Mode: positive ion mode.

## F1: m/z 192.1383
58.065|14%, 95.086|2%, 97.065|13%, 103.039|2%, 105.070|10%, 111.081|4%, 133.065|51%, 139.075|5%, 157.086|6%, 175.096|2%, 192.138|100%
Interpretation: Composition C12H18NO+; not identified further. Confidence 0.98. Observed at 155 s.
Chance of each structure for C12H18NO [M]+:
(4-acetylphenyl)methyl-trimethylazanium, CC(=O)c1ccc(C[N+](C)(C)C)cc1, p=0.40
trimethyl-(2-oxo-1-phenylpropyl)azanium, CC(=O)C(c1ccccc1)[N+](C)(C)C, p=0.04
not listed, p=0.56
Peak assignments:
58.065 C3H8N+ (loss of C9H10O)
97.065 C6H9O+ (loss of C6H9N)
105.070 C8H9+ (loss of C4H9NO)
111.081 C7H11O+ (loss of C5H7N)
133.065 C9H9O+ (loss of C3H9N)
192.138 C12H18NO+ (precursor)

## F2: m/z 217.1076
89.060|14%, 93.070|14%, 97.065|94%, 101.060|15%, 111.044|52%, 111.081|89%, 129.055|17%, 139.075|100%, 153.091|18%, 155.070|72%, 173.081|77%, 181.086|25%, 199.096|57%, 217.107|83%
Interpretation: Composition C10H17O5+; not identified further. Confidence 0.98. Observed at 156 s.
Peak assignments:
89.060 C4H9O2+ (loss of C6H8O3)
93.070 C7H9+ (loss of C3H8O5)
97.065 C6H9O+ (loss of C4H8O4)
101.060 C5H9O2+ (loss of C5H8O3)
111.044 C6H7O2+ (loss of C4H10O3)
111.081 C7H11O+ (loss of C3H6O4)
129.055 C6H9O3+ (loss of C4H8O2)
139.075 C8H11O2+ (loss of C2H6O3)
153.091 C9H13O2+ (loss of CH2O2 + H2O)
155.070 C8H11O3+ (loss of C2H6O2)
173.081 C8H13O4+ (loss of C2H4O)
181.086 C10H13O3+ (loss of 2 H2O)
199.096 C10H15O4+ (loss of H2O)
217.107 C10H17O5+ (precursor)

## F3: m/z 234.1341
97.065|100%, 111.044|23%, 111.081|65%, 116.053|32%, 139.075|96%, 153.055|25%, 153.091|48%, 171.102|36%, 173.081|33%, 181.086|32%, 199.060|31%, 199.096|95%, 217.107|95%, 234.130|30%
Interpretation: Ion C10H20NO5+, likely [M+NH4]+ of C10H16O5; structure open. Confidence 0.98. Observed at 154 s.
Peak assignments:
97.065 C6H9O+ (loss of C4H11NO4)
111.044 C6H7O2+ (loss of C4H13NO3)
111.081 C7H11O+ (loss of C3H9NO4)
139.075 C8H11O2+ (loss of C2H9NO3)
153.055 C8H9O3+ (loss of C2H11NO2)
153.091 C9H13O2+ (loss of CH7NO3)
171.102 C9H15O3+ (loss of CH5NO2)
173.081 C8H13O4+ (loss of C2H7NO)
181.086 C10H13O3+ (loss of 2 H2O + NH3)
199.096 C10H15O4+ (loss of H2O + NH3)
217.107 C10H17O5+ (loss of NH3)

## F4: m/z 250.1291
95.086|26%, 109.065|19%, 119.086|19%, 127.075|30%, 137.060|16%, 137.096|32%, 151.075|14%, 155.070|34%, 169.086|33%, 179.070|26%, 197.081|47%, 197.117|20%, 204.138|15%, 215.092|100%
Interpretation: Ion C10H20NO6+, likely [M+NH4]+ of C10H16O6; structure open. Confidence 0.98. Observed at 157 s.
Peak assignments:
95.086 C7H11+ (loss of C3H9NO6)
109.065 C7H9O+ (loss of C3H11NO5)
119.086 C9H11+ (loss of CH9NO6)
127.075 C7H11O2+ (loss of C3H9NO4)
137.060 C8H9O2+ (loss of C2H11NO4)
137.096 C9H13O+ (loss of CH7NO5)
151.075 C9H11O2+ (loss of CH9NO4)
155.070 C8H11O3+ (loss of C2H9NO3)
169.086 C9H13O3+ (loss of CH7NO3)
179.070 C10H11O3+ (loss of H9NO3)
197.081 C10H13O4+ (loss of 2 H2O + NH3)
215.092 C10H15O5+ (loss of H2O + NH3)

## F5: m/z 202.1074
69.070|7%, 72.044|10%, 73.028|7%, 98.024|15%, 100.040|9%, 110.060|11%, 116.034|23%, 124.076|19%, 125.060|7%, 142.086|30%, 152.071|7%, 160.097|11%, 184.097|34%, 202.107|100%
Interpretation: Composition C9H16NO4+; not identified further. Class: Organooxygen compounds. Confidence 1.00. Observed at 151 s.
Peak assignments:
69.070 C5H9+ (loss of C4H7NO4)
72.044 C3H6NO+ (loss of C6H10O3)
73.028 C3H5O2+ (loss of C6H11NO2)
98.024 C4H4NO2+ (loss of C5H12O2)
100.040 C4H6NO2+ (loss of C5H10O2)
110.060 C6H8NO+ (loss of C3H8O3)
116.034 C4H6NO3+ (loss of C5H10O)
124.076 C7H10NO+ (loss of C2H6O3)
125.060 C7H9O2+ (loss of C2H7NO2)
142.086 C7H12NO2+ (loss of C2H4O2)
152.071 C8H10NO2+ (loss of CH6O2)
160.097 C7H14NO3+ (loss of C2H2O)
184.097 C9H14NO3+ (loss of H2O)
202.107 C9H16NO4+ (precursor)

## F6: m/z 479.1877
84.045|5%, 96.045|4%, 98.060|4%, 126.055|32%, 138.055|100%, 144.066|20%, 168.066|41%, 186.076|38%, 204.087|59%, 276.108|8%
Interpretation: Composition C19H31N2O12+; not identified further. Confidence 1.00. Observed at 159 s.
Peak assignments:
84.045 C4H6NO+
96.045 C5H6NO+
98.060 C5H8NO+
126.055 C6H8NO2+
138.055 C7H8NO2+
144.066 C6H10NO3+
168.066 C8H10NO3+
186.076 C8H12NO4+
204.087 C8H14NO5+
276.108 C11H18NO7+

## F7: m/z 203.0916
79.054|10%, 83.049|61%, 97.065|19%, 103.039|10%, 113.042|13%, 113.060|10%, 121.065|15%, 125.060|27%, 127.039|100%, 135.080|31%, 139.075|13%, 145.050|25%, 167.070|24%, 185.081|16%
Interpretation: Composition C9H15O5+; not identified further. Confidence 0.98. Observed at 157 s.
Peak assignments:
79.054 C6H7+ (loss of C3H8O5)
83.049 C5H7O+ (loss of C4H8O4)
97.065 C6H9O+ (loss of C3H6O4)
103.039 C4H7O3+ (loss of C5H8O2)
113.060 C6H9O2+ (loss of C3H6O3)
121.065 C8H9O+ (loss of CH6O4)
125.060 C7H9O2+ (loss of C2H6O3)
127.039 C6H7O3+ (loss of C3H8O2)
139.075 C8H11O2+ (loss of CH2O2 + H2O)
145.050 C6H9O4+ (loss of C3H6O)
167.070 C9H11O3+ (loss of 2 H2O)
185.081 C9H13O4+ (loss of H2O)

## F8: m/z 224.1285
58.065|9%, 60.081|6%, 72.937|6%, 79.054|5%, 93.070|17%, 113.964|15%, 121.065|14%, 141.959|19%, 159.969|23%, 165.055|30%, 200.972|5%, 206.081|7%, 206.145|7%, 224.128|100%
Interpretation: Composition C12H18NO3+; not identified further. Confidence 1.00. Observed at 154 s.
Peak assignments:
58.065 C3H8N+ (loss of C9H10O3)
60.081 C3H10N+ (loss of C9H8O3)
79.054 C6H7+ (loss of C6H11NO3)
93.070 C7H9+ (loss of C5H9NO3)
121.065 C8H9O+ (loss of C4H9NO2)
165.055 C9H9O3+ (loss of C3H9N)
224.128 C12H18NO3+ (precursor)

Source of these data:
Source given for the study: Cyanobacteria
Acquired on: Q Exactive
Study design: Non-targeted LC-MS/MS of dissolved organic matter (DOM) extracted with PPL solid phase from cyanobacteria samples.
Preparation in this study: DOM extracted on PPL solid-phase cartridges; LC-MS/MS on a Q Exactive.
Material: dissolved organic matter PPL extract
Extract: PPL solid phase extraction
Title: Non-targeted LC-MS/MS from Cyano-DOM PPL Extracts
